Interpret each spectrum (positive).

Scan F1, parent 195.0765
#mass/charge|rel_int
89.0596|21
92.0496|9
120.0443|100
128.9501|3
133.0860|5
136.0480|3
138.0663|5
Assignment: Likely formula C9H10N2O3 ([M+H]+, ion C9H11N2O3+). Retention 165 s.
Assigned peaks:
  120.0443 = C7H6NO+ (C2H5NO2 lost)
  92.0496 = C6H6N+ (C3H5NO3 lost)
Chance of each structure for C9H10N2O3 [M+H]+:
  0.30 4-Aminohippuric acid, Nc1ccc(C(=O)NCC(=O)O)cc1
  0.05 2-Aminohippuric acid, Nc1ccccc1C(=O)NCC(=O)O
  0.65 other

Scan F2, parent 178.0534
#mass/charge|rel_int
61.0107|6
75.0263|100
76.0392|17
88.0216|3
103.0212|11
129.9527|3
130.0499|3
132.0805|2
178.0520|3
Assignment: Likely formula C6H11NO3S ([M+H]+, ion C6H12NO3S+). Retention 132 s.
Assigned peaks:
  178.0520 = C6H12NO3S+ precursor
  103.0212 = C4H7OS+ (C2H5NO2 lost)
  76.0392 = C2H6NO2+ (C4H6OS lost)
  75.0263 = C3H7S+ (C3H5NO3 lost)
  61.0107 = C2H5S+ (C4H7NO3 lost)
Chance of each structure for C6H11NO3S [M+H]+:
  0.20 2-(3-methylsulfanylpropanoylamino)acetic acid, CSCCC(=O)NCC(=O)O (in silico)
  0.80 other

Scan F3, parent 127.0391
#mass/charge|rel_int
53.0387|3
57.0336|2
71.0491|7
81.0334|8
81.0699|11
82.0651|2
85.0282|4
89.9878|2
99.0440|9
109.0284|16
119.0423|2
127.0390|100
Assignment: Composition C6H7O3+; not identified further. Retention 175 s.
Assigned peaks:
  127.0390 = C6H7O3+ precursor
  109.0284 = C6H5O2+ (H2O lost)
  99.0440 = C5H7O2+ (CO lost)
  85.0282 = C4H5O2+ (C2H2O lost)
  81.0334 = C5H5O+ (CH2O2 lost)
  71.0491 = C4H7O+ (C2O2 lost)
  57.0336 = C3H5O+ (C3H2O2 lost)
  53.0387 = C4H5+ (C2H2O3 lost)

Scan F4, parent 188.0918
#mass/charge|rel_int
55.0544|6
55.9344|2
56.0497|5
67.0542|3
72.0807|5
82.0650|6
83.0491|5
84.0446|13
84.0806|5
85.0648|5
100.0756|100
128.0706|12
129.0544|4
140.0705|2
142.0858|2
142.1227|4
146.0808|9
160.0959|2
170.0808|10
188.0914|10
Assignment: Likely formula C8H13NO4 ([M+H]+, ion C8H14NO4+). Retention 75 s.
Assigned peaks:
  188.0914 = C8H14NO4+ precursor
  170.0808 = C8H12NO3+ (H2O lost)
  146.0808 = C6H12NO3+ (C2H2O lost)
  128.0706 = C6H10NO2+ (C2H4O2 lost)
  100.0756 = C5H10NO+ (C3H4O3 lost)
  85.0648 = C5H9O+ (C3H5NO3 lost)
  84.0806 = C5H10N+ (C3H4O4 lost)
  84.0446 = C4H6NO+ (C4H8O3 lost)
  83.0491 = C5H7O+ (C3H7NO3 lost)
  82.0650 = C5H8N+ (C3H6O4 lost)
  72.0807 = C4H10N+ (C4H4O4 lost)
  56.0497 = C3H6N+ (C5H8O4 lost)
  55.0544 = C4H7+ (C4H7NO4 lost)
Chance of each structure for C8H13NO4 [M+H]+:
  0.14 6-acetamido-2-oxohexanoic acid, CC(=O)NCCCCC(=O)C(=O)O
  0.05 2-acetamido-6-oxohexanoic acid, CC(=O)NC(CCCC=O)C(=O)O
  0.81 other

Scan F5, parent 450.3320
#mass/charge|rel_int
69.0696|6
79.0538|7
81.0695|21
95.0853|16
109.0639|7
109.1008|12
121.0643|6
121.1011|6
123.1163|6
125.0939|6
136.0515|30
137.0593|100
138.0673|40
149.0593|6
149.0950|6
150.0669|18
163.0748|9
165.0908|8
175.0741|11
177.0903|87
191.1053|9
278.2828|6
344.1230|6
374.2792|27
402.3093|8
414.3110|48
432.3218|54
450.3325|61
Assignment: Ion C25H44N3O4+; neutral C25H43N3O4, RDBE 6; structure open. Retention 459 s.
Assigned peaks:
  450.3325 = C25H44N3O4+ precursor
  432.3218 = C25H42N3O3+ (H2O lost)
  414.3110 = C25H40N3O2+ (2 H2O lost)
  402.3093 = C24H40N3O2+ (CH4O2 lost)
  374.2792 = C22H36N3O2+ (C3H8O2 lost)
  278.2828 = C19H36N+ (C6H8N2O4 lost)
  177.0903 = C11H13O2+
  175.0741 = C9H9N3O+•
  165.0908 = C10H13O2+
  163.0748 = C10H11O2+
  150.0669 = C7H8N3O+
  149.0593 = C9H9O2+
  138.0673 = C8H10O2+•
  137.0593 = C8H9O2+
  136.0515 = C8H8O2+•
  123.1163 = C9H15+
  121.1011 = C9H13+
  121.0643 = C8H9O+
  109.1008 = C8H13+
  109.0639 = C7H9O+
  95.0853 = C7H11+
  81.0695 = C6H9+
  79.0538 = C6H7+
  69.0696 = C5H9+

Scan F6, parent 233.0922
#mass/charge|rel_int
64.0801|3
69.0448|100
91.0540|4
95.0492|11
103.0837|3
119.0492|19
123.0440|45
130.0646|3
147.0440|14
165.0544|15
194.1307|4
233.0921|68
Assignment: Likely formula C12H12N2O3 ([M+H]+, ion C12H13N2O3+). Retention 78 s.
Assigned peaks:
  233.0921 = C12H13N2O3+ precursor
  165.0544 = C9H9O3+ (C3H4N2 lost)
  147.0440 = C9H7O2+ (C3H6N2O lost)
  123.0440 = C7H7O2+ (C5H6N2O lost)
  119.0492 = C8H7O+ (C4H6N2O2 lost)
  95.0492 = C6H7O+ (C6H6N2O2 lost)
  91.0540 = C7H7+ (C5H6N2O3 lost)
  69.0448 = C3H5N2+ (C9H8O3 lost)
Chance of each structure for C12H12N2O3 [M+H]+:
  0.21 O=C(O)C(Cc1ccc(O)cc1)n1ccnc1 (in silico)
  0.79 other

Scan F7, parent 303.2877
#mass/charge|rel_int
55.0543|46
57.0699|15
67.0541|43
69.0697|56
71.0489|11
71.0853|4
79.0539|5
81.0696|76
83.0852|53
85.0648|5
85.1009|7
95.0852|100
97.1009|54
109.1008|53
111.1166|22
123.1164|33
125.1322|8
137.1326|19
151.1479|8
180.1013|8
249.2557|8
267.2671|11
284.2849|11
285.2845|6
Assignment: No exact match. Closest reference: 9,10-Dihydroxystearic acid, CCCCCCCCC(O)C(O)CCCCCCCC(=O)O ([M+H-H2O]+ 299.2581), shifted by +4.0313 (+H4). (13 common, 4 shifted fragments) That gives C18H39O3+. Most simply four more hydrogens, position undetermined. Treat the relationship as a lead only. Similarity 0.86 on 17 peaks. Retention 404 s.
Assigned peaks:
  267.2671 = C18H35O+ (2 H2O lost)
  151.1479 = C11H19+ (C7H20O3 lost)
  137.1326 = C10H17+ (C8H22O3 lost)
  123.1164 = C9H15+ (C9H24O3 lost)
  111.1166 = C8H15+ (C10H24O3 lost)
  109.1008 = C8H13+ (C10H26O3 lost)
  97.1009 = C7H13+
  95.0852 = C7H11+
  85.1009 = C6H13+
  83.0852 = C6H11+
  81.0696 = C6H9+
  71.0853 = C5H11+
  69.0697 = C5H9+
  67.0541 = C5H7+
  57.0699 = C4H9+
  55.0543 = C4H7+

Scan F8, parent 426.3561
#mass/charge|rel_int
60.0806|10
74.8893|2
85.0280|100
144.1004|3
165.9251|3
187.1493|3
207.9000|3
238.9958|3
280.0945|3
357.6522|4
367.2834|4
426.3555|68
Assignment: Level 3: CAR 18:1 | C25H47NO4 | [M+H]+. Retention 435 s.
Assigned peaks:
  426.3555 = C25H48NO4+ precursor
  85.0280 = C4H5O2+
  60.0806 = C3H10N+

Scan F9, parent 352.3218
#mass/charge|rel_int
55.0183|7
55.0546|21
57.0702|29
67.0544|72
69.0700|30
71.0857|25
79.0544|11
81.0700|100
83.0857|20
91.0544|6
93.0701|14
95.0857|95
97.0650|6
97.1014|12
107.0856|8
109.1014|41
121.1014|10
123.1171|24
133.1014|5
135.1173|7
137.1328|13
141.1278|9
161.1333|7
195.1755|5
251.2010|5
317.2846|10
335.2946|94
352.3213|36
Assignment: Composition C22H42NO2+; not identified further. Retention 504 s.
Assigned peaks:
  352.3213 = C22H42NO2+ precursor
  335.2946 = C22H39O2+ (NH3 lost)
  317.2846 = C22H37O+ (H2O + NH3 lost)
  251.2010 = C16H27O2+ (C6H15N lost)
  161.1333 = C12H17+ (C10H25NO2 lost)
  141.1278 = C9H17O+
  137.1328 = C10H17+
  135.1173 = C10H15+
  133.1014 = C10H13+
  123.1171 = C9H15+
  121.1014 = C9H13+
  109.1014 = C8H13+
  107.0856 = C8H11+
  97.1014 = C7H13+
  97.0650 = C6H9O+
  95.0857 = C7H11+
  93.0701 = C7H9+
  91.0544 = C7H7+
  83.0857 = C6H11+
  81.0700 = C6H9+
  79.0544 = C6H7+
  71.0857 = C5H11+
  69.0700 = C5H9+
  67.0544 = C5H7+
  57.0702 = C4H9+
  55.0546 = C4H7+
  55.0183 = C3H3O+

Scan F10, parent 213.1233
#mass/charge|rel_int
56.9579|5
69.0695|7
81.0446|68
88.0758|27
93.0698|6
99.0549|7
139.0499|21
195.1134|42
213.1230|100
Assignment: Composition C10H17N2O3+; not identified further. Retention 176 s.
Assigned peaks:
  213.1230 = C10H17N2O3+ precursor
  195.1134 = C10H15N2O2+ (H2O lost)
  139.0499 = C6H7N2O2+ (C4H10O lost)
  99.0549 = C4H7N2O+ (C6H10O2 lost)
  93.0698 = C7H9+ (C3H8N2O3 lost)
  88.0758 = C4H10NO+ (C6H7NO2 lost)
  81.0446 = C4H5N2+ (C6H12O3 lost)
  69.0695 = C5H9+ (C5H8N2O3 lost)

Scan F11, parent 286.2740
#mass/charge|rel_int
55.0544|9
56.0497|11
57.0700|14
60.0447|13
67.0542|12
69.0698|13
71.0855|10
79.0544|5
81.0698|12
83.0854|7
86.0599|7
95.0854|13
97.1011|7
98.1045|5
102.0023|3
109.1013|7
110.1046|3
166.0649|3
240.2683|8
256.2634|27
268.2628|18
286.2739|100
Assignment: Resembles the [M+H]+ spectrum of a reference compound (CCCCCCCCCCCCCC(=O)CN, m/z 242.2478); the precursor differs by +C2H4O. (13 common, 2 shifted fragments) That gives C17H35NO2 ([M+H]+). The scaffold is a hypothesis. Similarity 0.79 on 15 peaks. Retention 404 s.
Assigned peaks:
  286.2739 = C17H36NO2+ precursor
  268.2628 = C17H34NO+ (H2O lost)
  256.2634 = C16H34NO+ (CH2O lost)
  109.1013 = C8H13+ (C9H23NO2 lost)
  97.1011 = C7H13+ (C10H23NO2 lost)
  95.0854 = C7H11+ (C10H25NO2 lost)
  83.0854 = C6H11+
  81.0698 = C6H9+
  79.0544 = C6H7+
  71.0855 = C5H11+
  69.0698 = C5H9+
  67.0542 = C5H7+
  60.0447 = C2H6NO+
  57.0700 = C4H9+
  56.0497 = C3H6N+
  55.0544 = C4H7+

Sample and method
Source: Mus musculus
Instrument: Q Exactive
Study: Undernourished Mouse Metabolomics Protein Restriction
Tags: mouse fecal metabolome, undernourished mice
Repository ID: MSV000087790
